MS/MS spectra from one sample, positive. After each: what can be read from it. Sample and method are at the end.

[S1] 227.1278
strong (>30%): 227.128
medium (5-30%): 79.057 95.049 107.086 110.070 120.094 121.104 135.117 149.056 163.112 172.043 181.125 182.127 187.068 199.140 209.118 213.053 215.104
Ion formula C12H19O4+; adduct and structure open. RT = 3.7 min.
Assigned peaks: 95.049 C6H7O+ | 107.086 C8H11+ | 135.117 C10H15+ loss of C2H4O4 | 163.112 C11H15O+ loss of CH2O2 + H2O | 209.118 C12H17O3+ loss of H2O | 227.128 C12H19O4+ precursor

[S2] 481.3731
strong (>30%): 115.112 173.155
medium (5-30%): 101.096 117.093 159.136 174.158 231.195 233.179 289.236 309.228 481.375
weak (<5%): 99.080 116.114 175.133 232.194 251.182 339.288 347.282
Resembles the [M+H]+ spectrum of PPG (7) (CC(O)COC(C)COC(C)COC(C)COC(C)COC(C)COC(C)CO, m/z 425.3109); the precursor differs by +C4H8. So [M+H]+ of C25H52O8. The link is tentative. RT = 6.0 min.
Assigned peaks: 99.080 C6H11O+ | 101.096 C6H13O+ | 115.112 C7H15O+ | 117.093 C6H13O2+ | 173.155 C10H21O2+ | 175.133 C9H19O3+ | 231.195 C13H27O3+ | 289.236 C16H33O4+ | 347.282 C19H39O5+ | 481.375 C25H53O8+ precursor

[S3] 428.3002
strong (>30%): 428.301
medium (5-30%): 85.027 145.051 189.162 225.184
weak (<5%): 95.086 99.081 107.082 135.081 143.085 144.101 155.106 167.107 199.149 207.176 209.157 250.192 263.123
[M+H]+ of CAR 16:2;O2, C23H41NO6 (rule-based lipid annotation). Only the carbons, unsaturation and extra oxygens of the chain are known. RT = 4.2 min.
Assigned peaks: 85.027 C4H5O2+ | 95.086 C7H11+ | 99.081 C6H11O+ | 135.081 C9H11O+ | 143.085 C11H11+ | 144.101 C7H14NO2+ | 145.051 C6H9O4+ | 155.106 C9H15O2+ | 167.107 C10H15O2+ | 189.162 C14H21+ | 199.149 C15H19+ | 207.176 C14H23O+ | 225.184 C14H25O2+ | 428.301 C23H42NO6+ precursor

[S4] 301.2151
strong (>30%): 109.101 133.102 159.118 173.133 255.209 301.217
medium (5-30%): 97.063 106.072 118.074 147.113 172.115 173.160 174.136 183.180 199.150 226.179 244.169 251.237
Ion formula C20H29O2+; adduct and structure open. RT = 6.5 min.
Assigned peaks: 97.063 C6H9O+ | 109.101 C8H13+ | 133.102 C10H13+ | 159.118 C12H15+ | 173.133 C13H17+ | 199.150 C15H19+ | 255.209 C19H27+ loss of CH2O2 | 301.217 C20H29O2+ precursor

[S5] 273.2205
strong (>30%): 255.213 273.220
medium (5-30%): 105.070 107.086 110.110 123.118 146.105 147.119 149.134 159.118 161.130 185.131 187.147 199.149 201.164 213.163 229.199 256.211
Ion formula C19H29O+; adduct and structure open. RT = 3.8 min.
Assigned peaks: 105.070 C8H9+ | 107.086 C8H11+ | 123.118 C9H15+ | 147.119 C11H15+ | 149.134 C11H17+ | 159.118 C12H15+ | 185.131 C14H17+ loss of C5H12O | 187.147 C14H19+ loss of C5H10O | 199.149 C15H19+ loss of C4H10O | 201.164 C15H21+ loss of C4H8O | 213.163 C16H21+ loss of C3H8O | 255.213 C19H27+ loss of H2O | 273.220 C19H29O+ precursor

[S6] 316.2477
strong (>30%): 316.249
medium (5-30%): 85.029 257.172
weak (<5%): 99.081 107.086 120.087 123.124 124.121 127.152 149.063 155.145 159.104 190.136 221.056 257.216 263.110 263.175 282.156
Level 3: CAR 10:0 | C17H33NO4 | [M+H]+. RT = 4.2 min.
Assigned peaks: 85.029 C4H5O2+ | 99.081 C6H11O+ | 107.086 C8H11+ | 155.145 C10H19O+ | 257.172 C14H25O4+ loss of C3H9N | 316.249 C17H34NO4+ precursor

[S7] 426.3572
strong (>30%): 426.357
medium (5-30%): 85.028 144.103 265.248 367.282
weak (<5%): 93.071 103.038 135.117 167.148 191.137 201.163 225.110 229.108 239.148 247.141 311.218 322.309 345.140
Level 3: CAR 18:1 | C25H47NO4 | [M+H]+. RT = 6.3 min.
Assigned peaks: 85.028 C4H5O2+ | 93.071 C7H9+ | 103.038 C4H7O3+ | 135.117 C10H15+ | 144.103 C7H14NO2+ | 201.163 C15H21+ | 225.110 C12H17O4+ | 311.218 C18H31O4+ | 322.309 C21H40NO+ | 367.282 C22H39O4+ loss of C3H9N | 426.357 C25H48NO4+ precursor

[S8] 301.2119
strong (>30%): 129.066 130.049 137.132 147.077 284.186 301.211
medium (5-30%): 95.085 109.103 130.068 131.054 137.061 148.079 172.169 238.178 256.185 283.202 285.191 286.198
Likely formula C15H28N2O4 ([M+H]+, ion C15H29N2O4+). Likely class: Carboxylic acids and derivatives. RT = 4.1 min.
Assigned peaks: 95.085 C7H11+ | 109.103 C8H13+ | 129.066 C5H9N2O2+ | 130.049 C5H8NO3+ | 137.061 C8H9O2+ | 137.132 C10H17+ | 147.077 C5H11N2O3+ | 172.169 C10H22NO+ | 238.178 C14H24NO2+ loss of CH5NO2 | 283.202 C15H27N2O3+ loss of H2O | 284.186 C15H26NO4+ loss of NH3 | 301.211 C15H29N2O4+ precursor
Structure candidates for C15H28N2O4 [M+H]+, most likely first: Gln-C10:0, CCCCCCCCCC(=O)NC(CCC(N)=O)C(=O)O, p=0.30 | other, p=0.70

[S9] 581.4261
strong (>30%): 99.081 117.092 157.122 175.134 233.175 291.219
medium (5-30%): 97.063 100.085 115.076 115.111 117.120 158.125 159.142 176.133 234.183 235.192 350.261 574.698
Ion formula C30H61O10+; adduct and structure open. RT = 8.2 min.
Assigned peaks: 97.063 C6H9O+ | 99.081 C6H11O+ | 115.076 C6H11O2+ | 115.111 C7H15O+ | 117.092 C6H13O2+ | 157.122 C9H17O2+ | 175.134 C9H19O3+ | 233.175 C12H25O4+ | 235.192 C12H27O4+ | 291.219 C15H31O5+

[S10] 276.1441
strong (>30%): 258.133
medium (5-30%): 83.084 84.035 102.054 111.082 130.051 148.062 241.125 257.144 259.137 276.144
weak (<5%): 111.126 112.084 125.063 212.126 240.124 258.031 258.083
Likely formula C12H21NO6 ([M+H]+, ion C12H22NO6+). Likely class: Carboxylic acids and derivatives. RT = 2.3 min.
Assigned peaks: 83.084 C6H11+ | 102.054 C4H8NO2+ | 111.082 C7H11O+ | 130.051 C5H8NO3+ | 148.062 C5H10NO4+ | 240.124 C12H18NO4+ loss of 2 H2O | 258.133 C12H20NO5+ loss of H2O | 276.144 C12H22NO6+ precursor
Structure candidates for C12H21NO6 [M+H]+, most likely first: CCCC(O)CCC(=O)NC(CCC(=O)O)C(=O)O (in silico), p=0.08 | 2-(3-hydroxyheptanoylamino)pentanedioic acid, CCCCC(O)CC(=O)NC(CCC(=O)O)C(=O)O (in silico), p=0.08 | other, p=0.84

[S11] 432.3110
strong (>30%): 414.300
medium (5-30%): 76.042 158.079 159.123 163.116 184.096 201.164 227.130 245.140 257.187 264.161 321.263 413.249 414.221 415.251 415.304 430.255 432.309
Ion formula C26H42NO4+; adduct and structure open. RT = 4.7 min.
Assigned peaks: 184.096 C9H14NO3+ | 201.164 C15H21+ | 227.130 C12H19O4+ | 257.187 C18H25O+ | 264.161 C15H22NO3+ | 414.300 C26H40NO3+ loss of H2O | 432.309 C26H42NO4+ precursor

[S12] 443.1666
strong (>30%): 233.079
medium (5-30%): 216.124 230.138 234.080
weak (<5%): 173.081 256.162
Ion formula C22H28NaO8+; adduct and structure open. RT = 3.3 min

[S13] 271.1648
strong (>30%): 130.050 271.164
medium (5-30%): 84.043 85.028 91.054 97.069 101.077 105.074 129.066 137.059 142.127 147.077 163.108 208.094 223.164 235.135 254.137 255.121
Ion formula C13H23N2O4+; adduct and structure open. Likely class: Carboxylic acids and derivatives. RT = 3.1 min.
Assigned peaks: 84.043 C4H6NO+ | 85.028 C4H5O2+ | 91.054 C7H7+ | 129.066 C5H9N2O2+ | 130.050 C5H8NO3+ | 137.059 C8H9O2+ | 147.077 C5H11N2O3+ | 163.108 C6H15N2O3+ | 254.137 C13H20NO4+ loss of NH3 | 271.164 C13H23N2O4+ precursor

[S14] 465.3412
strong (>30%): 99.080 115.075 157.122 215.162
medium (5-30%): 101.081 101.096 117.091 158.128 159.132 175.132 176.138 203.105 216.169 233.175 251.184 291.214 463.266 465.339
Ion formula C24H49O8+; adduct and structure open. RT = 5.3 min.
Assigned peaks: 99.080 C6H11O+ | 101.096 C6H13O+ | 115.075 C6H11O2+ | 117.091 C6H13O2+ | 157.122 C9H17O2+ | 175.132 C9H19O3+ | 203.105 C13H15O2+ | 233.175 C12H25O4+ | 251.184 C12H27O5+ | 291.214 C15H31O5+ | 465.339 C24H49O8+ precursor

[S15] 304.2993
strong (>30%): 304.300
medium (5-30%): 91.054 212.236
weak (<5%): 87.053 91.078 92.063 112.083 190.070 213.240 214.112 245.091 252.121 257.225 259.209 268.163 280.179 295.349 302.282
Ion formula C21H38N+; adduct and structure open. Likely class: Benzene and substituted derivatives. RT = 5.7 min.
Assigned peaks: 91.054 C7H7+ | 212.236 C14H30N+ loss of C7H8 | 304.300 C21H38N+ precursor

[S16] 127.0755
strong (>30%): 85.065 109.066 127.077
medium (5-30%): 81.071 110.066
Likely formula C7H10O2 ([M+H]+, ion C7H11O2+). RT = 2.6 min.
Assigned peaks: 81.071 C6H9+ loss of CH2O2 | 85.065 C5H9O+ loss of C2H2O | 109.066 C7H9O+ loss of H2O | 127.077 C7H11O2+ precursor
Structure candidates for C7H10O2 [M+H]+, most likely first: 5,5-dimethyl-3-methylenedihydrofuran-2-one, C=C1CC(C)(C)OC1=O, p=0.08 | 3E-Hepten-2,5-dione, CCC(=O)C=CC(C)=O, p=0.05 | 3,4-dimethyl-5-methylideneoxolan-2-one, C=C1OC(=O)C(C)C1C, p=0.04 | other, p=0.83

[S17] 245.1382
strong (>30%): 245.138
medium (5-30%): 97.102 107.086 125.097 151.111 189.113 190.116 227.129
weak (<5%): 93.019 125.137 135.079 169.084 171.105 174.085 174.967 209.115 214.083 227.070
Ion formula C12H21O5+; adduct and structure open. RT = 3.0 min.
Assigned peaks: 93.019 C2H5O4+ | 97.102 C7H13+ | 107.086 C8H11+ | 125.097 C8H13O+ | 135.079 C9H11O+ | 151.111 C10H15O+ loss of C2H6O4 | 189.113 C9H17O4+ loss of C3H4O | 209.115 C12H17O3+ loss of 2 H2O | 227.129 C12H19O4+ loss of H2O | 245.138 C12H21O5+ precursor

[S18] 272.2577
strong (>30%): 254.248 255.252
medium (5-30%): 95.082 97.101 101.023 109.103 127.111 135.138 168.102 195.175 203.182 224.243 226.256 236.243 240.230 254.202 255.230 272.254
Ion formula C16H34NO2+; adduct and structure open. RT = 4.9 min.
Assigned peaks: 97.101 C7H13+ | 109.103 C8H13+ | 127.111 C8H15O+ | 195.175 C13H23O+ loss of C3H11NO | 240.230 C15H30NO+ loss of CH4O | 254.248 C16H32NO+ loss of H2O | 255.230 C16H31O2+ loss of NH3

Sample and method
Source: Homo sapiens
Acquired on: maXis
Study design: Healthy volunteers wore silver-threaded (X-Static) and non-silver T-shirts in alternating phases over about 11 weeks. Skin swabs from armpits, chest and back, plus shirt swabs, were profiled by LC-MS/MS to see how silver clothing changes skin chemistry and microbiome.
Clinical group: healthy
Time: Week 9
Method: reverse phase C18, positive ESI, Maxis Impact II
Material: skin swab, armpit
Project: Lululemon clothes study
Keywords: clothes, beauty
